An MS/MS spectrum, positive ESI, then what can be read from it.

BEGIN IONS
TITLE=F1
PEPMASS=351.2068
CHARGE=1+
93.0703 14 C7H9+
144.0808 100 C10H10N+
145.0842 10
165.0911 7 C10H13O2+
187.1230 6 C12H15N2+
308.1643 2
351.2073 6 C22H27N2O2+ precursor
END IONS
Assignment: Tentative composition C22H27N2O2+. Retention 4.4 min.

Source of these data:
MS platform: Q Exactive HF
Preparation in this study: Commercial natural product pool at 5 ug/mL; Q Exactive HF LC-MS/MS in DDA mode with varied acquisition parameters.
Material: commercial natural products pool
Dose: 5 ug/mL
Method: DDA, isolation window setting 4
Title: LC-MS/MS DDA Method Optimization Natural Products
